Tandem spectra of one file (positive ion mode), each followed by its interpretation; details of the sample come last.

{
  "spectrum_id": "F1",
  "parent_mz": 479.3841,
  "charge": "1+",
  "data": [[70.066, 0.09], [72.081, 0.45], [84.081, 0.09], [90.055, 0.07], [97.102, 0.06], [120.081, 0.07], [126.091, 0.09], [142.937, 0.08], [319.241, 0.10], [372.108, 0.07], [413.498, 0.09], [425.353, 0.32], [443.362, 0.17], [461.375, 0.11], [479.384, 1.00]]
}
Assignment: Putrescine-CA, CC(CCC(=O)NCCCCN)C1CCC2C3C(O)CC4CC(O)CCC4(C)C3CC(O)C12C or a close isomer (C28H50N2O4, [M+H]+). Confidence 0.93. RT 245 s.
Fragment ions: 70.066 = C4H8N+; 72.081 = C4H10N+; 84.081 = C5H10N+; 90.055 = C3H8NO2+; 97.102 = C7H13+; 120.081 = C8H10N+; 126.091 = C7H12NO+; 425.353 = C28H45N2O+ (loss of 3 H2O); 443.362 = C28H47N2O2+ (loss of 2 H2O); 461.375 = C28H49N2O3+ (loss of H2O); 479.384 = precursor
Chance of each structure for C28H50N2O4 [M+H]+: Putrescine-CA, CC(CCC(=O)NCCCCN)C1CCC2C3C(O)CC4CC(O)CCC4(C)C3CC(O)C12C: 27%; CC(CCC(=O)NCCCCN)C1CCC2C3C(O)C(O)C4CC(O)CCC4(C)C3CCC12C (in silico): 11%; CC(CCC(=O)NCCN(C)C)C1CCC2C3C(O)CC4CC(O)CCC4(C)C3CC(O)C12C: 3%; CC(CCC(=O)NCCCCN)C1C(O)CC2C3C(O)CC4CC(O)CCC4(C)C3CCC21C (in silico): 3%; none of these: 56%

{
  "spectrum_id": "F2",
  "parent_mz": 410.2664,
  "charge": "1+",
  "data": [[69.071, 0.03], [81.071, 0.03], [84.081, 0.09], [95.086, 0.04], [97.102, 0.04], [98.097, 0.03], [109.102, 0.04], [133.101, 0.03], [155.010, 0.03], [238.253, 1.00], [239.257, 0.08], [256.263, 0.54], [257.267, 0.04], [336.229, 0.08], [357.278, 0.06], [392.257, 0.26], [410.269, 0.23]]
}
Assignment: Lipid LPE O-14:1 (C19H40NO6P, [M+H]+); chains and positions are not fixed. Confidence 0.93. RT 343 s.
Fragment ions: 84.081 = C5H10N+; 238.253 = C16H32N+ (loss of C3H9O6P); 256.263 = C16H34NO+ (loss of C3H7O5P); 336.229 = C16H35NO4P+ (loss of C3H6O2); 392.257 = C19H39NO5P+ (loss of H2O); 410.269 = precursor

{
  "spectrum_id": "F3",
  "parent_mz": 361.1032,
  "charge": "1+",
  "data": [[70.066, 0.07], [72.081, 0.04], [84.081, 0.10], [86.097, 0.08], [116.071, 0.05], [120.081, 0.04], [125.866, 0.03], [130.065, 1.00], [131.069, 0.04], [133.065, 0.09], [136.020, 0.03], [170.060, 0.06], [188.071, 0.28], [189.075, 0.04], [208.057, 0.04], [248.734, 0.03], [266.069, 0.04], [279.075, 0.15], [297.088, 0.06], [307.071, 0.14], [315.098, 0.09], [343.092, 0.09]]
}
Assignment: Best formula C17H16N2O7 as [M+H]+; not identified further. RT 191 s.
Fragment ions: 70.066 = C4H8N+; 72.081 = C4H10N+; 84.081 = C5H10N+; 116.071 = C5H10NO2+; 120.081 = C8H10N+; 130.065 = C9H8N+; 133.065 = C9H9O+; 170.060 = C11H8NO+ (loss of C6H9NO6); 188.071 = C11H10NO2+ (loss of C6H7NO5); 279.075 = C13H13NO6+•; 297.088 = C16H13N2O4+ (loss of CH2O2 + H2O); 307.071 = C17H11N2O4+ (loss of 3 H2O); 315.098 = C16H15N2O5+ (loss of CH2O2); 343.092 = C17H15N2O6+ (loss of H2O)

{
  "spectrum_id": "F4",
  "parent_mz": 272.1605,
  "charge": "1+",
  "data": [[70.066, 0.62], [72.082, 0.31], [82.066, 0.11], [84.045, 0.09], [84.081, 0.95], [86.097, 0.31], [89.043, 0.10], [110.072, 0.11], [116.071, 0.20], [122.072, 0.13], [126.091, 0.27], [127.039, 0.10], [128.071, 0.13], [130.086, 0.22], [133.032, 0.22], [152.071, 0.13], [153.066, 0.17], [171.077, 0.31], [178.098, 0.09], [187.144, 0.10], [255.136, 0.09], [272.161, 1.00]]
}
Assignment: Tentative composition C12H22N3O4+. This ion alone may not settle the call. Confidence 0.80. RT 34 s.
Fragment ions: 70.066 = C4H8N+; 72.082 = C4H10N+; 82.066 = C5H8N+ (loss of C7H14N2O4); 84.045 = C4H6NO+ (loss of C8H16N2O3); 84.081 = C5H10N+ (loss of C7H12N2O4); 86.097 = C5H12N+ (loss of C7H10N2O4); 110.072 = C5H8N3+ (loss of C7H14O4); 116.071 = C5H10NO2+ (loss of C7H12N2O2); 122.072 = C6H8N3+ (loss of C6H14O4); 126.091 = C7H12NO+ (loss of C5H10N2O3); 127.039 = C6H7O3+ (loss of C6H15N3O); 128.071 = C6H10NO2+ (loss of C6H12N2O2); 130.086 = C6H12NO2+ (loss of C6H10N2O2); 152.071 = C8H10NO2+ (loss of C4H12N2O2); 153.066 = C7H9N2O2+ (loss of C5H13NO2); 171.077 = C7H11N2O3+ (loss of C5H11NO); 178.098 = C9H12N3O+ (loss of C3H10O3); 187.144 = C9H19N2O2+ (loss of C3H3NO2); 272.161 = precursor

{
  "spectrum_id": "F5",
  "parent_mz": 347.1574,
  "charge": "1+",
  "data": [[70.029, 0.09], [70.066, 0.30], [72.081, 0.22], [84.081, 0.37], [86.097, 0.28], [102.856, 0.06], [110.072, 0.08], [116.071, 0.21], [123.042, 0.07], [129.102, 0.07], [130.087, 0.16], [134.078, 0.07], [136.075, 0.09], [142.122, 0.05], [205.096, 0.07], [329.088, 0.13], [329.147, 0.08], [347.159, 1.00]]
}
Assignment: Composition C16H24N2NaO5+; not identified further. This ion alone may not settle the call. Confidence 0.94. RT 144 s.
Fragment ions: 70.029 = C3H4NO+; 70.066 = C4H8N+; 72.081 = C4H10N+; 84.081 = C5H10N+; 86.097 = C5H12N+; 116.071 = C5H10NO2+; 123.042 = C5H8NaO2+; 129.102 = C6H13N2O+; 130.087 = C6H12NO2+; 136.075 = C8H10NO+; 205.096 = C9H14N2NaO2+ (loss of C7H10O3); 329.147 = C16H22N2NaO4+ (loss of H2O); 347.159 = precursor

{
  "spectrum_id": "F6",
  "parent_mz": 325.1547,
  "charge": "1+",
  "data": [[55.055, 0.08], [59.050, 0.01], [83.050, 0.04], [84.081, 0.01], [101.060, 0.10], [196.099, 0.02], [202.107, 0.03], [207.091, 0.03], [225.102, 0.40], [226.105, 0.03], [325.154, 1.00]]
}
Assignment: C19H21N2O3+ fits the precursor and fragments; [M+H]+ of C19H20N2O3. Structure not assigned. RT 162 s.
Fragment ions: 55.055 = C4H7+; 83.050 = C5H7O+; 101.060 = C5H9O2+; 207.091 = C14H11N2+ (loss of C5H10O3); 225.102 = C14H13N2O+ (loss of C5H8O2); 325.154 = precursor

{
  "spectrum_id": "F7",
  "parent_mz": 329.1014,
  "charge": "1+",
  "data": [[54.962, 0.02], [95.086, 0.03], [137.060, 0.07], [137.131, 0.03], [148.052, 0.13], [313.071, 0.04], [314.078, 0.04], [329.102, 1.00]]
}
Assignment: Likely formula C18H16O6 ([M+H]+, ion C18H17O6+). Confidence 0.94. RT 356 s.
Fragment ions: 95.086 = C7H11+; 137.060 = C8H9O2+ (loss of C10H8O4); 148.052 = C9H8O2+•; 313.071 = C17H13O6+ (loss of CH4); 314.078 = C17H14O6+•; 329.102 = precursor

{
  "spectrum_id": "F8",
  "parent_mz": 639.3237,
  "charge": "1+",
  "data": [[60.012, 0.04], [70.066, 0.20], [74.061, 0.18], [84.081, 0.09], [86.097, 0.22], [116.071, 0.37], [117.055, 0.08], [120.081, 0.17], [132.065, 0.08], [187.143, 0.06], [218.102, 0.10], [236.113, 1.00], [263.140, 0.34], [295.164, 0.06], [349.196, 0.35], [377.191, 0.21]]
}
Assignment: Likely formula C30H46N4O11 ([M+H]+, ion C30H47N4O11+). Confidence 0.90. RT 183 s.
Fragment ions: 70.066 = C4H8N+; 74.061 = C3H8NO+; 84.081 = C5H10N+; 86.097 = C5H12N+; 116.071 = C5H10NO2+; 117.055 = C5H9O3+; 120.081 = C8H10N+; 132.065 = C5H10NO3+; 236.113 = C9H18NO6+; 263.140 = C14H19N2O3+; 349.196 = C27H25+; 377.191 = C16H29N2O8+
Chance of each structure for C30H46N4O11 [M+H]+: CCC(C)C(NC(=O)C(NCC(=O)C(O)C(O)C(O)CO)C(C)O)C(=O)NC(Cc1ccccc1)C(=O)N1CCCC1C(=O)O (in silico): 12%; CC(C)CC(NC(=O)C(NCC(=O)C(O)C(O)C(O)CO)C(C)O)C(=O)NC(Cc1ccccc1)C(=O)N1CCCC1C(=O)O (in silico): 8%; none of these: 80%

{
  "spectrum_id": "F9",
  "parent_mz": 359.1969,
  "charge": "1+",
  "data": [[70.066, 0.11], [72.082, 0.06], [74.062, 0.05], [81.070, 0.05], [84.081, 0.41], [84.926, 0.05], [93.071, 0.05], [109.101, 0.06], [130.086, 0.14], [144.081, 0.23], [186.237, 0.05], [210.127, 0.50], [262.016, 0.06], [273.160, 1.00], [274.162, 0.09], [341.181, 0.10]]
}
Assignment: Composition C20H27N2O4+; not identified further. Confidence 0.93. RT 229 s.
Fragment ions: 70.066 = C4H8N+; 72.082 = C4H10N+; 81.070 = C6H9+; 84.081 = C5H10N+; 93.071 = C7H9+; 109.101 = C8H13+; 130.086 = C6H12NO2+; 144.081 = C10H10N+; 210.127 = C15H16N+ (loss of C5H11NO4); 273.160 = C16H21N2O2+ (loss of C4H6O2)

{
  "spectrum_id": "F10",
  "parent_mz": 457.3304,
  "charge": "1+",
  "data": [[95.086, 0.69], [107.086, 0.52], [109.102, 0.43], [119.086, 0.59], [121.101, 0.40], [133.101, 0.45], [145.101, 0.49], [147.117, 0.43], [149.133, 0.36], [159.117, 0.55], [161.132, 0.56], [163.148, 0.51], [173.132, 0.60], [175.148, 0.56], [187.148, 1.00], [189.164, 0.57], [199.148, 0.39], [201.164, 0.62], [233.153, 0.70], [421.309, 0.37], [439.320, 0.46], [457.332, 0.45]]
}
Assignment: Level 3: related to the [M+H-H2O]+ ion of Asiatic Acid, CC1CCC2(C(=O)O)CCC3(C)C(=CCC4C5(C)CC(O)C(O)C(C)(CO)C5CCC43C)C2C1C, with -CH2 (-14.0157 Da). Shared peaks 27, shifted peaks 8. Ion formula C29H45O4+. The link is tentative. RT 299 s.
Fragment ions: 95.086 = C7H11+; 107.086 = C8H11+; 109.102 = C8H13+; 119.086 = C9H11+; 121.101 = C9H13+; 133.101 = C10H13+; 145.101 = C11H13+; 147.117 = C11H15+; 149.133 = C11H17+; 159.117 = C12H15+; 161.132 = C12H17+; 163.148 = C12H19+; 173.132 = C13H17+; 175.148 = C13H19+; 187.148 = C14H19+; 189.164 = C14H21+; 199.148 = C15H19+; 201.164 = C15H21+; 233.153 = C15H21O2+; 421.309 = C29H41O2+ (loss of 2 H2O); 439.320 = C29H43O3+ (loss of H2O); 457.332 = precursor

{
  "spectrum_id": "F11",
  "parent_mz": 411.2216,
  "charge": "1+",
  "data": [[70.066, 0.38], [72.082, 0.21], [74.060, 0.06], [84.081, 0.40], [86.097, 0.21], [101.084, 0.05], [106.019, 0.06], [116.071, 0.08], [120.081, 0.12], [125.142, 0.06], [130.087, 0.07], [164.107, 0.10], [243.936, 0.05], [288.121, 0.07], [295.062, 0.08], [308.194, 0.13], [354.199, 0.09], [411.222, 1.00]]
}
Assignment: Likely formula C17H32N4O6 ([M+Na]+, ion C17H32N4NaO6+). Likely class: Polypeptides. This ion alone may not settle the call. Confidence 0.91. RT 153 s.
Fragment ions: 70.066 = C4H8N+; 72.082 = C4H10N+; 74.060 = C3H8NO+; 84.081 = C5H10N+; 86.097 = C5H12N+; 116.071 = C5H10NO2+; 120.081 = C8H10N+; 130.087 = C6H12NO2+; 164.107 = C10H14NO+; 308.194 = C14H27N3NaO3+ (loss of C3H5NO3); 411.222 = precursor

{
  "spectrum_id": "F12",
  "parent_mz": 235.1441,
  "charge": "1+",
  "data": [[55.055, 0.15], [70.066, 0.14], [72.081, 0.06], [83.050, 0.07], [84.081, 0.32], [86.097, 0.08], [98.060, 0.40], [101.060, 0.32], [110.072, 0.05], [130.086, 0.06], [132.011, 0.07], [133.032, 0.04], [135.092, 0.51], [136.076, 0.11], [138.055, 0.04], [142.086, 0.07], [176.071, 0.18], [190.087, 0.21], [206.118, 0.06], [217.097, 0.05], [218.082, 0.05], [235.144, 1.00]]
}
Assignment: Tentative composition C13H19N2O2+. This ion alone may not settle the call. Confidence 0.80. RT 30 s.
Fragment ions: 55.055 = C4H7+ (loss of C9H12N2O2); 70.066 = C4H8N+ (loss of C9H11NO2); 72.081 = C4H10N+ (loss of C9H9NO2); 83.050 = C5H7O+ (loss of C8H12N2O); 84.081 = C5H10N+ (loss of C8H9NO2); 86.097 = C5H12N+ (loss of C8H7NO2); 98.060 = C5H8NO+ (loss of C8H11NO); 101.060 = C5H9O2+ (loss of C8H10N2); 130.086 = C6H12NO2+ (loss of C7H7N); 135.092 = C8H11N2+ (loss of C5H8O2); 136.076 = C8H10NO+ (loss of C5H9NO); 138.055 = C7H8NO2+ (loss of C6H11N); 142.086 = C7H12NO2+ (loss of C6H7N); 176.071 = C10H10NO2+ (loss of C3H9N); 190.087 = C11H12NO2+ (loss of C2H7N); 206.118 = C12H16NO2+ (loss of CH3N); 235.144 = precursor

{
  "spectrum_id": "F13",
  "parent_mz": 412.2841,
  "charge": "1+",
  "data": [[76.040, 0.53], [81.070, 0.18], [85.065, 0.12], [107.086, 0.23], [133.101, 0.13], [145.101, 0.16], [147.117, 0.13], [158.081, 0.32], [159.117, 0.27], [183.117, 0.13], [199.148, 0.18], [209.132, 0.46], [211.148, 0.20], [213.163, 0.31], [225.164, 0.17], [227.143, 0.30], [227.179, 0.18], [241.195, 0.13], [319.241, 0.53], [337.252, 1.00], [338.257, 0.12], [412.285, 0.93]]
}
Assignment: Likely formula C26H41NO5 ([M+H-2H2O]+, ion C26H38NO3+). Likely class: Steroids and steroid derivatives. Confidence 0.90. RT 269 s.
Fragment ions: 76.040 = C2H6NO2+; 81.070 = C6H9+; 85.065 = C5H9O+; 107.086 = C8H11+; 133.101 = C10H13+; 145.101 = C11H13+; 147.117 = C11H15+; 158.081 = C7H12NO3+; 159.117 = C12H15+; 183.117 = C14H15+; 199.148 = C15H19+; 209.132 = C16H17+; 211.148 = C16H19+; 225.164 = C17H21+ (loss of C9H17NO3); 227.143 = C16H19O+ (loss of C10H19NO2); 227.179 = C17H23+ (loss of C9H15NO3); 241.195 = C18H25+ (loss of C8H13NO3); 319.241 = C24H31+ (loss of C2H7NO3); 337.252 = C24H33O+ (loss of C2H5NO2); 412.285 = precursor

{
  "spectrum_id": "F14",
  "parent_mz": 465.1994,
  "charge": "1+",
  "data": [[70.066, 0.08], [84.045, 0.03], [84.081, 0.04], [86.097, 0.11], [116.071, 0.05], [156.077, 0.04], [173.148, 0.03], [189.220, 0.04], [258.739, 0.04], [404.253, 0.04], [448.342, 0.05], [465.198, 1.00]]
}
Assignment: Likely formula C24H30N2O6 ([M+Na]+, ion C24H30N2NaO6+). Likely class: Cinnamic acids and derivatives. This ion alone may not settle the call. Confidence 0.91. RT 217 s.
Fragment ions: 70.066 = C4H8N+; 84.045 = C4H6NO+; 84.081 = C5H10N+; 86.097 = C5H12N+; 116.071 = C5H10NO2+; 465.198 = precursor

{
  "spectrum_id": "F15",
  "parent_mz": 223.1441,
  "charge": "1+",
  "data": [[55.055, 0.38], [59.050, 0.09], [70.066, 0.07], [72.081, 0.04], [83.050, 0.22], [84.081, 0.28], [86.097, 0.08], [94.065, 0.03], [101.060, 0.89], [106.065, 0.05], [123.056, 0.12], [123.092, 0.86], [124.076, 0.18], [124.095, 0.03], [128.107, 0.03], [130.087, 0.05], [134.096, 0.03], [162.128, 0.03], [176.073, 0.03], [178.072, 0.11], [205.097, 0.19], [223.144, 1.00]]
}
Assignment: Tentative composition C12H19N2O2+. Confidence 0.64. RT 25 s.
Fragment ions: 55.055 = C4H7+ (loss of C8H12N2O2); 59.050 = C3H7O+ (loss of C9H12N2O); 70.066 = C4H8N+ (loss of C8H11NO2); 72.081 = C4H10N+ (loss of C8H9NO2); 83.050 = C5H7O+ (loss of C7H12N2O); 84.081 = C5H10N+ (loss of C7H9NO2); 86.097 = C5H12N+ (loss of C7H7NO2); 101.060 = C5H9O2+ (loss of C7H10N2); 106.065 = C7H8N+ (loss of C5H11NO2); 123.056 = C6H7N2O+ (loss of C6H12O); 123.092 = C7H11N2+ (loss of C5H8O2); 124.076 = C7H10NO+ (loss of C5H9NO); 130.087 = C6H12NO2+ (loss of C6H7N); 223.144 = precursor

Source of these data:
Organism or sample type: Rattus norvegicus
Mass spectrometer: Q Exactive
Study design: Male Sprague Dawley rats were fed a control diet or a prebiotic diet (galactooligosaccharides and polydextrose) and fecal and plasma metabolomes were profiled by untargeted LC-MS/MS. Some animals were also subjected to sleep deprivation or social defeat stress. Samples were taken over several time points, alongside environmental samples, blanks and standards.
Treatment: prebiotic diet (GOS and polydextrose)
Method: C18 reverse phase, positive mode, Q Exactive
Material: feces
Latitude and longitude as deposited: 42.06 N, 87.67 W
Time: time point 1
Extract: methanol-water methanol-water (1:1)
Strain: Sprague Dawley
Dataset: ONR Primary - Stool and Plasma
